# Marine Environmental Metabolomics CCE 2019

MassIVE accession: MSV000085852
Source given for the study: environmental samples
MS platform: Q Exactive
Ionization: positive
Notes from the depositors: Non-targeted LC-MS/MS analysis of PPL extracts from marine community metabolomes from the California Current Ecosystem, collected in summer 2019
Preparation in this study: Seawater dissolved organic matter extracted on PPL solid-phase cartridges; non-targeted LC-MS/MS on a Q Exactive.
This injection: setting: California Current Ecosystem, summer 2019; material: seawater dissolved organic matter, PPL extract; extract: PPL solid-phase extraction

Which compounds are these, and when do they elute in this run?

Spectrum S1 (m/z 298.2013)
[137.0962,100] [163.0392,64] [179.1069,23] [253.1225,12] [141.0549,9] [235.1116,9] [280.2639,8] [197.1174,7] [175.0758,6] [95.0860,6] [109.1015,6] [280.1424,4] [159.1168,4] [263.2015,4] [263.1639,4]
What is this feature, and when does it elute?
C16H28NO4+; most likely C16H24O4 as [M+NH4]+. No structure assigned. (p = 0.92). RT 9.8 min.

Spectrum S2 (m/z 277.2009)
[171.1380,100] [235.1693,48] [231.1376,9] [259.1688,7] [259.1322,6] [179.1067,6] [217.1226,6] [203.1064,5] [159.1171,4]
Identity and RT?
C14H29O5+; most likely C14H28O5 as [M+H]+. No structure assigned. (p = 0.98). RT 9.0 min.
Possible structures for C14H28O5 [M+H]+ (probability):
- 2-[2-(2-hydroxyethoxy)ethoxy]ethyl octanoate, CCCCCCCC(=O)OCCOCCOCCO, p=18%
- something else, p=82%

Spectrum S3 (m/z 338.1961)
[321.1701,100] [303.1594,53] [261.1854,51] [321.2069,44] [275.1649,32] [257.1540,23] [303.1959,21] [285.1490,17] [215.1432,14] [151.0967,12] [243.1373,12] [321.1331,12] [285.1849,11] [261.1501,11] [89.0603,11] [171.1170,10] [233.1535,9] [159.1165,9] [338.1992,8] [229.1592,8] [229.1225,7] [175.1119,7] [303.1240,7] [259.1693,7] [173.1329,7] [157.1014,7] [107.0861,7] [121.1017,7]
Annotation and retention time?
C18H28NO5+; most likely C18H24O5 as [M+NH4]+. No structure assigned. (p = 0.95). RT 8.1 min.

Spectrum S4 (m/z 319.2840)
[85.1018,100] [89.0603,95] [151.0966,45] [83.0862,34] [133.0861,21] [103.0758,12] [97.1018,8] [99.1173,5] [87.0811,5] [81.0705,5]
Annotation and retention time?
The ion is C18H39O4+. Class: Organooxygen compounds. (p = 1.00). RT 10.7 min.

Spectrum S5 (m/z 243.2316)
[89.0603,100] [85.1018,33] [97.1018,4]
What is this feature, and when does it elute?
C15H31O2+; most likely C15H30O2 as [M+H]+. No structure assigned. Class: Fatty Acyls. (p = 0.98). RT 10.6 min.
Possible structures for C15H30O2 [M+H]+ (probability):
- 9-methyldecyl 2-methylpropanoate, CC(C)CCCCCCCCOC(=O)C(C)C, p=14%
- undecyl butyrate, CCCCCCCCCCCOC(=O)CCC, p=4%
- Undecyl isobutyrate, CCCCCCCCCCCOC(=O)C(C)C, p=4%
- something else, p=78%

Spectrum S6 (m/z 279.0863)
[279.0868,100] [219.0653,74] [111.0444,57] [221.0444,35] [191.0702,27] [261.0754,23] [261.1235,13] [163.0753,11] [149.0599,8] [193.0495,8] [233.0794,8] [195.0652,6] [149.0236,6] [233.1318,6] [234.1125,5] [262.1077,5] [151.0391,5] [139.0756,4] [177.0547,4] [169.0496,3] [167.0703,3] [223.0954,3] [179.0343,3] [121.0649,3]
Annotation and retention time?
The ion is C14H15O6+. (p = 1.00). RT 3.1 min.

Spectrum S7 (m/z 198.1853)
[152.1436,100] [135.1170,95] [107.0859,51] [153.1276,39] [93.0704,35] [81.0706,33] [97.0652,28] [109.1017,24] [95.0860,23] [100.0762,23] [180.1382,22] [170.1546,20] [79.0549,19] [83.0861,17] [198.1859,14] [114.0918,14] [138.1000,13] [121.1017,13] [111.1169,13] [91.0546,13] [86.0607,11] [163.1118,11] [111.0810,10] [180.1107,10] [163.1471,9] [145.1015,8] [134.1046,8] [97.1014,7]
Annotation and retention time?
C12H24NO+; most likely C12H23NO as [M+H]+. No structure assigned. (p = 0.92). RT 7.4 min.

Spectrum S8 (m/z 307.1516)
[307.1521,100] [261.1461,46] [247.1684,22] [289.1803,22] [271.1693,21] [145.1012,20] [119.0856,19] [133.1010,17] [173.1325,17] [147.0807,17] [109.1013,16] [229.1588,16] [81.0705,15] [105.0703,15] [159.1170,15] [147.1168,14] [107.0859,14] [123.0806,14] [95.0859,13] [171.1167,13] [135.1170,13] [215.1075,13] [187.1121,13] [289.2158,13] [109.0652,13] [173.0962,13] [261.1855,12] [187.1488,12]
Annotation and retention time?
C15H24NaO5+; most likely C15H24O5 as [M+Na]+. No structure assigned. (p = 0.95). RT 10.0 min.
Possible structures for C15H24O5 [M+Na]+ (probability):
- CC1CCC2C(C)C(O)OC3OCC4(C)CC1C32OO4, p=9%
- Dihydroartemisinin, CC1CCC2C(C)C(O)OC3OC4(C)CCC1C32OO4, p=6%
- something else, p=85%

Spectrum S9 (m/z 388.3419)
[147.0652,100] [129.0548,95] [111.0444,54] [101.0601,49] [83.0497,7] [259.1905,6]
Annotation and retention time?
The ion is C22H46NO4+. Class: Fatty Acyls. (p = 1.00). RT 11.8 min.

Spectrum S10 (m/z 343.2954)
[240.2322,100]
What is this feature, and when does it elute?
The ion is C19H39N2O3+. Class: Carboxylic acids and derivatives. (p = 1.00). RT 8.7 min.

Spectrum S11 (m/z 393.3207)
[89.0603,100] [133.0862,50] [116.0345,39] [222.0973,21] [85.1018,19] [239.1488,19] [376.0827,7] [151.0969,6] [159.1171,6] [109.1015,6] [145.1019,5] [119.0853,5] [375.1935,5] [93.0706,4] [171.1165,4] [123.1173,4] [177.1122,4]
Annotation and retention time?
C21H45O6+; most likely C21H44O6 as [M+H]+. No structure assigned. Class: Organooxygen compounds. (p = 0.96). RT 10.5 min.
Possible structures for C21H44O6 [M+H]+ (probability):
- 2-[2-[2-[2-(2-undecoxyethoxy)ethoxy]ethoxy]ethoxy]ethanol, CCCCCCCCCCCOCCOCCOCCOCCOCCO, p=11%
- something else, p=89%

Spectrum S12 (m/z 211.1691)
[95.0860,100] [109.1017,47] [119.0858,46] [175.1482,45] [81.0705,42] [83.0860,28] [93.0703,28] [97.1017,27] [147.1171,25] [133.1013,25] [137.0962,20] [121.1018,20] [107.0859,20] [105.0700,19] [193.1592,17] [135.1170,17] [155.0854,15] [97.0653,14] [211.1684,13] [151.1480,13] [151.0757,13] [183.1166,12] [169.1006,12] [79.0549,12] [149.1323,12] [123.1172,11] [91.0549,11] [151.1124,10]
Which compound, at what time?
The ion is C13H23O2+. (p = 1.00). RT 9.4 min.

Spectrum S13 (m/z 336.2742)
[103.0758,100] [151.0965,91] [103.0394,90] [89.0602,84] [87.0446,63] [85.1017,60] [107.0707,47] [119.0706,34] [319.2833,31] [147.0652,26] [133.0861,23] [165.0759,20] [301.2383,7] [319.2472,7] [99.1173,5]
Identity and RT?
C17H38NO5+; most likely C17H34O5 as [M+NH4]+. No structure assigned. (p = 0.88). RT 10.6 min.
Possible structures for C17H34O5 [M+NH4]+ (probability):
- 2-[2-(2-undecoxyethoxy)ethoxy]acetic acid, CCCCCCCCCCCOCCOCCOCC(=O)O, p=43%
- something else, p=57%

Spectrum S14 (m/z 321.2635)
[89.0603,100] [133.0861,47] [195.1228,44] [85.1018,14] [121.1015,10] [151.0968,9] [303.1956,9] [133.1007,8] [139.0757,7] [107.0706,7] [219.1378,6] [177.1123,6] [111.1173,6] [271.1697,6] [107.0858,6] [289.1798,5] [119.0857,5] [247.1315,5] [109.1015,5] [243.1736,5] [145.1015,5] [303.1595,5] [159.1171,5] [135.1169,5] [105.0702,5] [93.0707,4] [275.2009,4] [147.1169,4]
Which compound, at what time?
C17H37O5+; most likely C17H36O5 as [M+H]+. No structure assigned. Class: Organooxygen compounds. (p = 0.96). RT 10.0 min.
Possible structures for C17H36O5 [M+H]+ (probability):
- 2-[2-[2-(2-nonoxyethoxy)ethoxy]ethoxy]ethanol, CCCCCCCCCOCCOCCOCCOCCO, p=19%
- something else, p=81%

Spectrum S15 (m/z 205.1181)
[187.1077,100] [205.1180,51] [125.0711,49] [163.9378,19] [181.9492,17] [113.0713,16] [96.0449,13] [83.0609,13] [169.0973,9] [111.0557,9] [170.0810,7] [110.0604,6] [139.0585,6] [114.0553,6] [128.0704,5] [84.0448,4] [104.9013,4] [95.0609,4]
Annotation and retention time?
C8H17N2O4+; most likely C8H16N2O4 as [M+H]+. No structure assigned. (p = 0.96). RT 0.6 min.
